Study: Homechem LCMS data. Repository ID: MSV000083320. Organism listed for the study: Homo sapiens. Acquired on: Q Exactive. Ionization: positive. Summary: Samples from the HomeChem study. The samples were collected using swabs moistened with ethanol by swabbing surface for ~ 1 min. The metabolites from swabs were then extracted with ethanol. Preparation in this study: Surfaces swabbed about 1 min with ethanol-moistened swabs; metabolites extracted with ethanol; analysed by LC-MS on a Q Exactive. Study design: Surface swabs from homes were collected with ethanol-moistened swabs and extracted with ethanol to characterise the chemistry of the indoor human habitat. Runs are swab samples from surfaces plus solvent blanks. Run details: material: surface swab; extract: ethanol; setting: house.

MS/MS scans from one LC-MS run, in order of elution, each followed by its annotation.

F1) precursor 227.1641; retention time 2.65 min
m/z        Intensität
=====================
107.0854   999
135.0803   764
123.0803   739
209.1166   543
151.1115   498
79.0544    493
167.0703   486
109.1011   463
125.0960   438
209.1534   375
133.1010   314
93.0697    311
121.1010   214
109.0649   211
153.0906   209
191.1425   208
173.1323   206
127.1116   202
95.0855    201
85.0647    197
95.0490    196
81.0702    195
Likely formula C13H22O3 ([M+H]+, ion C13H23O3+). Estimated probability 0.97.
Peak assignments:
- 79.0544 C6H7+
- 81.0702 C6H9+
- 85.0647 C5H9O+
- 93.0697 C7H9+
- 95.0490 C6H7O+
- 95.0855 C7H11+
- 107.0854 C8H11+
- 109.0649 C7H9O+
- 109.1011 C8H13+
- 121.1010 C9H13+
- 123.0803 C8H11O+
- 127.1116 C8H15O+
- 133.1010 C10H13+
- 151.1115 C10H15O+
- 153.0906 C9H13O2+
- 173.1323 C13H17+
- 191.1425 C13H19O+
- 209.1534 C13H21O2+

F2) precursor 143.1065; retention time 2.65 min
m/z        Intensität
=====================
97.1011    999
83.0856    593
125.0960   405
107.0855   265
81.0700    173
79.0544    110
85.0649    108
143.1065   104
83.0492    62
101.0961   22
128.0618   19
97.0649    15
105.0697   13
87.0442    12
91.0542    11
Ion formula C8H15O2+; adduct and structure open. Estimated probability 1.00.
Peak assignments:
- 79.0544 C6H7+
- 81.0700 C6H9+
- 83.0492 C5H7O+
- 83.0856 C6H11+
- 85.0649 C5H9O+
- 97.1011 C7H13+
- 107.0855 C8H11+
- 143.1065 C8H15O2+ precursor

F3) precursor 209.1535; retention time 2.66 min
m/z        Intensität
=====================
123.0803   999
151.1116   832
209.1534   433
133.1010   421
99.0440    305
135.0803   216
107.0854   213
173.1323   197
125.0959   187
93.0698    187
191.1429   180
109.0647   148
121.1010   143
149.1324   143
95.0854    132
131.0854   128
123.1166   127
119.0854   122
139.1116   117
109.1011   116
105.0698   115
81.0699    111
Ion formula C13H21O2+; adduct and structure open. Estimated probability 1.00.
Peak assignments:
- 81.0699 C6H9+
- 93.0698 C7H9+
- 95.0854 C7H11+
- 99.0440 C5H7O2+
- 105.0698 C8H9+
- 107.0854 C8H11+
- 109.0647 C7H9O+
- 109.1011 C8H13+
- 119.0854 C9H11+
- 121.1010 C9H13+
- 123.0803 C8H11O+
- 123.1166 C9H15+
- 131.0854 C10H11+
- 133.1010 C10H13+
- 139.1116 C9H15O+
- 149.1324 C11H17+
- 151.1116 C10H15O+
- 173.1323 C13H17+
- 191.1429 C13H19O+
- 209.1534 C13H21O2+ precursor

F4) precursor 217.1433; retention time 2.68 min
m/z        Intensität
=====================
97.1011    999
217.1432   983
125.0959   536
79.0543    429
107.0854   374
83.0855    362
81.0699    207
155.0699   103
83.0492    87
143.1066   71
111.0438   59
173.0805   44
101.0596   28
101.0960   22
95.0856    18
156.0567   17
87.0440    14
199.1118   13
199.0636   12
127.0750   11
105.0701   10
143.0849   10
Ion formula C11H21O4+; adduct and structure open. Estimated probability 1.00.
Peak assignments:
- 79.0543 C6H7+
- 81.0699 C6H9+
- 83.0492 C5H7O+
- 83.0855 C6H11+
- 97.1011 C7H13+
- 107.0854 C8H11+
- 111.0438 C6H7O2+
- 143.1066 C8H15O2+
- 155.0699 C8H11O3+
- 173.0805 C8H13O4+
- 217.1432 C11H21O4+ precursor

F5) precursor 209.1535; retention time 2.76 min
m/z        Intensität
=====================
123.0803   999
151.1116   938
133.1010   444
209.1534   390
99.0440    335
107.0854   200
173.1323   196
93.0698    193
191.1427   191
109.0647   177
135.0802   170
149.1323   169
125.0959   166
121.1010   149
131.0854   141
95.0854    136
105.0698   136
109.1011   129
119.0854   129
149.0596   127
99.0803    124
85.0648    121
Ion formula C13H21O2+; adduct and structure open. Estimated probability 1.00.
Peak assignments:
- 85.0648 C5H9O+
- 93.0698 C7H9+
- 95.0854 C7H11+
- 99.0440 C5H7O2+
- 99.0803 C6H11O+
- 105.0698 C8H9+
- 107.0854 C8H11+
- 109.0647 C7H9O+
- 109.1011 C8H13+
- 119.0854 C9H11+
- 121.1010 C9H13+
- 123.0803 C8H11O+
- 131.0854 C10H11+
- 133.1010 C10H13+
- 149.1323 C11H17+
- 151.1116 C10H15O+
- 173.1323 C13H17+
- 191.1427 C13H19O+
- 209.1534 C13H21O2+ precursor

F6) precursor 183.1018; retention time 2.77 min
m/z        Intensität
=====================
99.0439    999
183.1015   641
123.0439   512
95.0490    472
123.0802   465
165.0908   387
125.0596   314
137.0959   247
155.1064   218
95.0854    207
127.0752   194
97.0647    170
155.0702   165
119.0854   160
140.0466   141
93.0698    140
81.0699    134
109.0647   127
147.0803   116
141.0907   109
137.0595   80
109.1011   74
Ion formula C10H15O3+; adduct and structure open. Estimated probability 1.00.
Peak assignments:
- 81.0699 C6H9+
- 93.0698 C7H9+
- 95.0490 C6H7O+
- 95.0854 C7H11+
- 97.0647 C6H9O+
- 99.0439 C5H7O2+
- 109.0647 C7H9O+
- 109.1011 C8H13+
- 119.0854 C9H11+
- 123.0439 C7H7O2+
- 123.0802 C8H11O+
- 125.0596 C7H9O2+
- 127.0752 C7H11O2+
- 137.0595 C8H9O2+
- 137.0959 C9H13O+
- 140.0466 C7H8O3+•
- 141.0907 C8H13O2+
- 147.0803 C10H11O+
- 155.0702 C8H11O3+
- 155.1064 C9H15O2+
- 165.0908 C10H13O2+
- 183.1015 C10H15O3+ precursor

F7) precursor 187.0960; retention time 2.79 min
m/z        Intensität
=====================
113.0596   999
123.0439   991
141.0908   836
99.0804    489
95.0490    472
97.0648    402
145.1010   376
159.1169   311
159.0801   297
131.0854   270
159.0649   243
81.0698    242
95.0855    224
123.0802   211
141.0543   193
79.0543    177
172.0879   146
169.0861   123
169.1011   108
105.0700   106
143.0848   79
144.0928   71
Likely formula C9H14O4 ([M+H]+, ion C9H15O4+). Estimated probability 0.94.
Peak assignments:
- 79.0543 C6H7+
- 81.0698 C6H9+
- 95.0490 C6H7O+
- 95.0855 C7H11+
- 97.0648 C6H9O+
- 99.0804 C6H11O+
- 105.0700 C8H9+
- 113.0596 C6H9O2+
- 123.0439 C7H7O2+
- 123.0802 C8H11O+
- 141.0543 C7H9O3+
- 141.0908 C8H13O2+
- 159.0649 C7H11O4+
- 169.0861 C9H13O3+

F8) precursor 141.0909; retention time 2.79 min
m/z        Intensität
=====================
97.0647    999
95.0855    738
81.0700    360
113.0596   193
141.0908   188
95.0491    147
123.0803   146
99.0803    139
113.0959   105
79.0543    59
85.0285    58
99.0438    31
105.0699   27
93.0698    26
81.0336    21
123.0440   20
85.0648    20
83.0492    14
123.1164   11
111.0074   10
Ion formula C8H13O2+; adduct and structure open. Estimated probability 1.00.
Peak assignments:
- 79.0543 C6H7+
- 81.0700 C6H9+
- 85.0285 C4H5O2+
- 95.0491 C6H7O+
- 95.0855 C7H11+
- 97.0647 C6H9O+
- 99.0803 C6H11O+
- 113.0596 C6H9O2+
- 113.0959 C7H13O+
- 123.0803 C8H11O+
- 141.0908 C8H13O2+ precursor

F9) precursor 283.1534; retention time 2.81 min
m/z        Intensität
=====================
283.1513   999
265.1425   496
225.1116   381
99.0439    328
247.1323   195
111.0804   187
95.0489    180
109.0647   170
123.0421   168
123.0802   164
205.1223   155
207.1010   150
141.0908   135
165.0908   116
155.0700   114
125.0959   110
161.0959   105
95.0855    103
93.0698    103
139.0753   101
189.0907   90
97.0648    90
No confident match or formula.

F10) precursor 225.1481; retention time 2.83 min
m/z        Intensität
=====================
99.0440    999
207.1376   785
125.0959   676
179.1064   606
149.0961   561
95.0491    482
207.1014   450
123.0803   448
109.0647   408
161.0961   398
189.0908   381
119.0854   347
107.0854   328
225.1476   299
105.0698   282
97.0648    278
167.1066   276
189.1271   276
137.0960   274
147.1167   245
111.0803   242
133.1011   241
Ion formula C13H21O3+; adduct and structure open. Estimated probability 1.00.
Peak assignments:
- 95.0491 C6H7O+
- 97.0648 C6H9O+
- 99.0440 C5H7O2+
- 105.0698 C8H9+
- 107.0854 C8H11+
- 109.0647 C7H9O+
- 111.0803 C7H11O+
- 119.0854 C9H11+
- 123.0803 C8H11O+
- 133.1011 C10H13+
- 137.0960 C9H13O+
- 147.1167 C11H15+
- 149.0961 C10H13O+
- 161.0961 C11H13O+
- 167.1066 C10H15O2+
- 179.1064 C11H15O2+
- 189.1271 C13H17O+
- 207.1376 C13H19O2+
- 225.1476 C13H21O3+ precursor

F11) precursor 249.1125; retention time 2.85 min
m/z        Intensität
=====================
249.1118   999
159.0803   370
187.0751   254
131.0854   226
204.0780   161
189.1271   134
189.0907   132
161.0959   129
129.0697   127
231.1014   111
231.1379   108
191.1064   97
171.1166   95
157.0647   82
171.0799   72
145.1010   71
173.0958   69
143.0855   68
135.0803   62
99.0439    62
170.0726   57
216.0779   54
Ion formula C14H17O4+; adduct and structure open. Estimated probability 1.00.
Peak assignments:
- 99.0439 C5H7O2+
- 129.0697 C10H9+
- 131.0854 C10H11+
- 143.0855 C11H11+
- 145.1010 C11H13+
- 157.0647 C11H9O+
- 159.0803 C11H11O+
- 161.0959 C11H13O+
- 170.0726 C12H10O+•
- 171.0799 C12H11O+
- 171.1166 C13H15+
- 173.0958 C12H13O+
- 187.0751 C12H11O2+
- 189.0907 C12H13O2+
- 191.1064 C12H15O2+
- 204.0780 C12H12O3+•
- 216.0779 C13H12O3+•
- 231.1014 C14H15O3+
- 249.1118 C14H17O4+ precursor

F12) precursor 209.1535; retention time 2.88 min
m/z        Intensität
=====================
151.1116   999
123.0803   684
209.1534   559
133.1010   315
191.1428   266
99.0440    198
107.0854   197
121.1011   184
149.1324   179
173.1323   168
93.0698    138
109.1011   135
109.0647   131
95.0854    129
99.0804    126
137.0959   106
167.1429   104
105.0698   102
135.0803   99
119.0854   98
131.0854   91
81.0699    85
Ion formula C13H21O2+; adduct and structure open. Estimated probability 1.00.
Peak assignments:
- 81.0699 C6H9+
- 93.0698 C7H9+
- 95.0854 C7H11+
- 99.0440 C5H7O2+
- 99.0804 C6H11O+
- 105.0698 C8H9+
- 107.0854 C8H11+
- 109.0647 C7H9O+
- 109.1011 C8H13+
- 119.0854 C9H11+
- 121.1011 C9H13+
- 123.0803 C8H11O+
- 131.0854 C10H11+
- 133.1010 C10H13+
- 137.0959 C9H13O+
- 149.1324 C11H17+
- 151.1116 C10H15O+
- 167.1429 C11H19O+
- 173.1323 C13H17+
- 191.1428 C13H19O+
- 209.1534 C13H21O2+ precursor

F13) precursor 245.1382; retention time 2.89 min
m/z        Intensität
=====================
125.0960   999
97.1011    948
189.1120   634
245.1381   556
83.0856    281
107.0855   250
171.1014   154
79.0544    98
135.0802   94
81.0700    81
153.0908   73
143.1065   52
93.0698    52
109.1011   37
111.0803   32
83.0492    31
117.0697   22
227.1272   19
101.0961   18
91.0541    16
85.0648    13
Ion formula C12H21O5+; adduct and structure open. Estimated probability 0.99.
Peak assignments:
- 79.0544 C6H7+
- 81.0700 C6H9+
- 83.0856 C6H11+
- 93.0698 C7H9+
- 97.1011 C7H13+
- 107.0855 C8H11+
- 143.1065 C8H15O2+
- 153.0908 C9H13O2+
- 171.1014 C9H15O3+
- 189.1120 C9H17O4+
- 245.1381 C12H21O5+ precursor

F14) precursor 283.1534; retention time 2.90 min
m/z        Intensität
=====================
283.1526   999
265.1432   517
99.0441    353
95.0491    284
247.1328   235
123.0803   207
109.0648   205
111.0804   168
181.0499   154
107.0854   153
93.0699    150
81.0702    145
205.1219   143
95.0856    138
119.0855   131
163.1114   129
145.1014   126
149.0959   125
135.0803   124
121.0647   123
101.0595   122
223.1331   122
Likely formula C15H22O5 ([M+H]+, ion C15H23O5+). Estimated probability 0.76.
Possible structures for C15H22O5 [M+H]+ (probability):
- artemisinin, CC1CCC2C(C)C(=O)OC3OC4(C)CCC1C32OO4 (0.29)
- CCC1C(=O)OC2OC3(C)CCC4CCCC1C42OO3 (0.07)
- CC1COC2OC3(C)CCC4C(C)C(=O)CC1C24OO3 (0.06)
- CC1CCC2CC(=O)OC3(C)OC4(C)CCC1C23OO4 (0.06)
- CC12CC3OC4CCC(=O)OC4CC3OC1CCCO2 (0.05)
- something else (0.47)
Peak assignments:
- 81.0702 C6H9+
- 93.0699 C7H9+
- 95.0491 C6H7O+
- 95.0856 C7H11+
- 99.0441 C5H7O2+
- 101.0595 C5H9O2+
- 107.0854 C8H11+
- 109.0648 C7H9O+
- 111.0804 C7H11O+
- 119.0855 C9H11+
- 121.0647 C8H9O+
- 123.0803 C8H11O+
- 145.1014 C11H13+
- 149.0959 C10H13O+
- 163.1114 C11H15O+
- 181.0499 C9H9O4+
- 205.1219 C13H17O2+
- 223.1331 C13H19O3+
- 247.1328 C15H19O3+
- 265.1432 C15H21O4+
- 283.1526 C15H23O5+ precursor

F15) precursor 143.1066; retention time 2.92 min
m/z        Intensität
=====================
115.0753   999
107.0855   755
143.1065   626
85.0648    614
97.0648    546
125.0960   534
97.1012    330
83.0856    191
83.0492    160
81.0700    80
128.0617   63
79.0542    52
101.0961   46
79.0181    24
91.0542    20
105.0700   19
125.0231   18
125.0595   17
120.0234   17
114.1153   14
Likely formula C8H14O2 ([M+H]+, ion C8H15O2+). Estimated probability 0.98.
Possible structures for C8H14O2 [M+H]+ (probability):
- Ethyl 5-hexenoate, C=CCCCC(=O)OCC (0.20)
- 4-ethoxyhex-3-en-2-one, CCOC(=CC(C)=O)CC (0.09)
- 4-ethoxy-3-methylpent-3-en-2-one, CCOC(C)=C(C)C(C)=O (0.05)
- 2,4-Octanedione, CCCCC(=O)CC(C)=O (0.04)
- 3-ethoxyhex-3-en-2-one, CCC=C(OCC)C(C)=O (0.03)
- something else (0.59)
Peak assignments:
- 79.0542 C6H7+
- 81.0700 C6H9+
- 83.0492 C5H7O+
- 83.0856 C6H11+
- 85.0648 C5H9O+
- 97.0648 C6H9O+
- 97.1012 C7H13+
- 101.0961 C6H13O+
- 107.0855 C8H11+
- 115.0753 C6H11O2+
- 143.1065 C8H15O2+ precursor

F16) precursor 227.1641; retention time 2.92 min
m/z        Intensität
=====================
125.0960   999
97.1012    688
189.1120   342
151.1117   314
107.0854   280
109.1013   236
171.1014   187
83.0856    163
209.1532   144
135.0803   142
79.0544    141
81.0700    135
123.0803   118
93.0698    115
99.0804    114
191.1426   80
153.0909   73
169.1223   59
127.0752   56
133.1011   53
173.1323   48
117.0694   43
Ion formula C13H23O3+; adduct and structure open. Estimated probability 1.00.
Peak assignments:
- 79.0544 C6H7+
- 81.0700 C6H9+
- 83.0856 C6H11+
- 93.0698 C7H9+
- 97.1012 C7H13+
- 99.0804 C6H11O+
- 107.0854 C8H11+
- 109.1013 C8H13+
- 117.0694 C9H9+
- 123.0803 C8H11O+
- 127.0752 C7H11O2+
- 133.1011 C10H13+
- 151.1117 C10H15O+
- 153.0909 C9H13O2+
- 169.1223 C10H17O2+
- 171.1014 C9H15O3+
- 173.1323 C13H17+
- 191.1426 C13H19O+
- 209.1532 C13H21O2+

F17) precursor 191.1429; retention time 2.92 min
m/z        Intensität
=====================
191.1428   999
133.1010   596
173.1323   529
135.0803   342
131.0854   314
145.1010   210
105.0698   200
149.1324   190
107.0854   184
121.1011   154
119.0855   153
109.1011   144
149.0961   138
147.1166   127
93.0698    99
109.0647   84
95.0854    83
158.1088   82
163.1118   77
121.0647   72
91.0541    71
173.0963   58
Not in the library, but it fragments like b-Caryophyllene oxide (C=C1CCC2OC2(C)CCC2C1CC2(C)C) offset by -30.0470 = -C2H6. Likely C13H18O, observed as [M+H]+. Treat the relationship as a lead only. Possibly an in-source product of F12.
Peak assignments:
- 91.0541 C7H7+
- 93.0698 C7H9+
- 95.0854 C7H11+
- 105.0698 C8H9+
- 107.0854 C8H11+
- 109.0647 C7H9O+
- 109.1011 C8H13+
- 119.0855 C9H11+
- 121.0647 C8H9O+
- 121.1011 C9H13+
- 131.0854 C10H11+
- 133.1010 C10H13+
- 145.1010 C11H13+
- 147.1166 C11H15+
- 149.0961 C10H13O+
- 149.1324 C11H17+
- 173.1323 C13H17+
- 191.1428 C13H19O+ precursor

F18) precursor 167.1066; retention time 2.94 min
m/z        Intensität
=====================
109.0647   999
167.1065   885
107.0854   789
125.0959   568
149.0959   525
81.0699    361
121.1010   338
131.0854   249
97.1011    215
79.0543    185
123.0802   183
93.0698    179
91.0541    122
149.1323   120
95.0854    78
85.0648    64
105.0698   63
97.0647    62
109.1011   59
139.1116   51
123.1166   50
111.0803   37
Ion formula C10H15O2+; adduct and structure open. Estimated probability 1.00.
Peak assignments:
- 79.0543 C6H7+
- 81.0699 C6H9+
- 85.0648 C5H9O+
- 91.0541 C7H7+
- 93.0698 C7H9+
- 95.0854 C7H11+
- 97.0647 C6H9O+
- 97.1011 C7H13+
- 105.0698 C8H9+
- 107.0854 C8H11+
- 109.0647 C7H9O+
- 109.1011 C8H13+
- 121.1010 C9H13+
- 123.0802 C8H11O+
- 123.1166 C9H15+
- 131.0854 C10H11+
- 139.1116 C9H15O+
- 149.0959 C10H13O+
- 167.1065 C10H15O2+ precursor

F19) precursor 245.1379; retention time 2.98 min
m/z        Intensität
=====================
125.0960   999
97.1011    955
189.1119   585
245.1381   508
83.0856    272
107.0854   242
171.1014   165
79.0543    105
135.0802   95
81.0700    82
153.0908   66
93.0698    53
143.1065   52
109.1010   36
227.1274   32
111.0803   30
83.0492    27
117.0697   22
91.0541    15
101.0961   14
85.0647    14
Ion formula C12H21O5+; adduct and structure open. Estimated probability 0.99.
Peak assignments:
- 79.0543 C6H7+
- 81.0700 C6H9+
- 83.0856 C6H11+
- 93.0698 C7H9+
- 97.1011 C7H13+
- 107.0854 C8H11+
- 143.1065 C8H15O2+
- 153.0908 C9H13O2+
- 171.1014 C9H15O3+
- 189.1119 C9H17O4+
- 245.1381 C12H21O5+ precursor

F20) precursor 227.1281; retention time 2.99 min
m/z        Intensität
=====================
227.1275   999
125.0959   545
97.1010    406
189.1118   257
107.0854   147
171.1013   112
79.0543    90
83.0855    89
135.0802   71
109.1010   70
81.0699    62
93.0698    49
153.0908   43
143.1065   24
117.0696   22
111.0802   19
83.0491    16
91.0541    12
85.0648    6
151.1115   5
Ion formula C12H19O4+; adduct and structure open. Estimated probability 1.00.
Peak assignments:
- 79.0543 C6H7+
- 81.0699 C6H9+
- 83.0855 C6H11+
- 93.0698 C7H9+
- 97.1010 C7H13+
- 107.0854 C8H11+
- 109.1010 C8H13+
- 117.0696 C9H9+
- 143.1065 C8H15O2+
- 153.0908 C9H13O2+
- 171.1013 C9H15O3+
- 189.1118 C9H17O4+
- 227.1275 C12H19O4+ precursor

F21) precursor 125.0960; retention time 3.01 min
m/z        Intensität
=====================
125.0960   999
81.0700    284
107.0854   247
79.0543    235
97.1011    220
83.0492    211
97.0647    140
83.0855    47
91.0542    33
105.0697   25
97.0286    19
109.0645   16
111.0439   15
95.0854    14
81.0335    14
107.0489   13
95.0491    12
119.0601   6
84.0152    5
Ion formula C8H13O+; adduct and structure open. Class: Organooxygen compounds. Estimated probability 1.00.
Peak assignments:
- 79.0543 C6H7+
- 81.0335 C5H5O+
- 81.0700 C6H9+
- 83.0492 C5H7O+
- 83.0855 C6H11+
- 91.0542 C7H7+
- 95.0491 C6H7O+
- 95.0854 C7H11+
- 97.0647 C6H9O+
- 97.1011 C7H13+
- 107.0854 C8H11+
- 109.0645 C7H9O+

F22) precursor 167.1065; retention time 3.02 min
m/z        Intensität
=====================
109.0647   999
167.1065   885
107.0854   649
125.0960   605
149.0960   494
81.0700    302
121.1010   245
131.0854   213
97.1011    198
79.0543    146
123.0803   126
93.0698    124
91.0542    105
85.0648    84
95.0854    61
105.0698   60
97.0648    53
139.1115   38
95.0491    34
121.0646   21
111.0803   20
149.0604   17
Likely formula C10H14O2 ([M+H]+, ion C10H15O2+). Estimated probability 0.83.
Peak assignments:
- 79.0543 C6H7+
- 81.0700 C6H9+
- 85.0648 C5H9O+
- 91.0542 C7H7+
- 93.0698 C7H9+
- 95.0854 C7H11+
- 97.0648 C6H9O+
- 97.1011 C7H13+
- 105.0698 C8H9+
- 107.0854 C8H11+
- 109.0647 C7H9O+
- 121.1010 C9H13+
- 123.0803 C8H11O+
- 131.0854 C10H11+
- 149.0960 C10H13O+
- 167.1065 C10H15O2+ precursor

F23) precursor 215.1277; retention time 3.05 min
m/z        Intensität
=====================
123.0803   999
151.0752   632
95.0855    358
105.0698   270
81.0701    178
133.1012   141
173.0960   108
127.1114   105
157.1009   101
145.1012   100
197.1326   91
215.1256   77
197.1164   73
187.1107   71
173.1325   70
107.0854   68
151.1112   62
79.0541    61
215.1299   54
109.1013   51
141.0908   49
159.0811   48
Ion formula C11H19O4+; adduct and structure open. Estimated probability 1.00.
Peak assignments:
- 79.0541 C6H7+
- 81.0701 C6H9+
- 95.0855 C7H11+
- 105.0698 C8H9+
- 107.0854 C8H11+
- 109.1013 C8H13+
- 123.0803 C8H11O+
- 127.1114 C8H15O+
- 133.1012 C10H13+
- 141.0908 C8H13O2+
- 151.0752 C9H11O2+
- 151.1112 C10H15O+
- 197.1164 C11H17O3+
- 215.1256 C11H19O4+ precursor
- 215.1299 C11H19O4+ precursor

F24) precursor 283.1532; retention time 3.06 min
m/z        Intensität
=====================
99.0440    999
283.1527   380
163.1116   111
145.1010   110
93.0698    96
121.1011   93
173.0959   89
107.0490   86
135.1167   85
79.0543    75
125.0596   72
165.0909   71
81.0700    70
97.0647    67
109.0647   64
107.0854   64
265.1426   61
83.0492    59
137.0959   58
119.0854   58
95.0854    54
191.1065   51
Ion formula C15H23O5+; adduct and structure open. Estimated probability 0.99.
Peak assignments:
- 79.0543 C6H7+
- 81.0700 C6H9+
- 83.0492 C5H7O+
- 93.0698 C7H9+
- 95.0854 C7H11+
- 97.0647 C6H9O+
- 99.0440 C5H7O2+
- 107.0490 C7H7O+
- 107.0854 C8H11+
- 109.0647 C7H9O+
- 119.0854 C9H11+
- 121.1011 C9H13+
- 125.0596 C7H9O2+
- 135.1167 C10H15+
- 137.0959 C9H13O+
- 145.1010 C11H13+
- 163.1116 C11H15O+
- 165.0909 C10H13O2+
- 173.0959 C12H13O+
- 191.1065 C12H15O2+
- 265.1426 C15H21O4+
- 283.1527 C15H23O5+ precursor

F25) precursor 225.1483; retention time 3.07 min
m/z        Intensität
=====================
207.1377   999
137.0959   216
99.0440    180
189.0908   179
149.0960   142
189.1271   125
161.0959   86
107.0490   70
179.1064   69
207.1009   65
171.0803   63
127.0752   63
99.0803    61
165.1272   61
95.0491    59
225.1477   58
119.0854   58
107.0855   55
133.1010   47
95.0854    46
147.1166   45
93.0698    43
Likely formula C13H20O3 ([M+H]+, ion C13H21O3+). Estimated probability 0.93.
Peak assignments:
- 93.0698 C7H9+
- 95.0491 C6H7O+
- 95.0854 C7H11+
- 99.0440 C5H7O2+
- 99.0803 C6H11O+
- 107.0490 C7H7O+
- 107.0855 C8H11+
- 119.0854 C9H11+
- 127.0752 C7H11O2+
- 133.1010 C10H13+
- 137.0959 C9H13O+
- 147.1166 C11H15+
- 149.0960 C10H13O+
- 161.0959 C11H13O+
- 165.1272 C11H17O+
- 179.1064 C11H15O2+
- 189.1271 C13H17O+
- 207.1377 C13H19O2+
- 225.1477 C13H21O3+ precursor
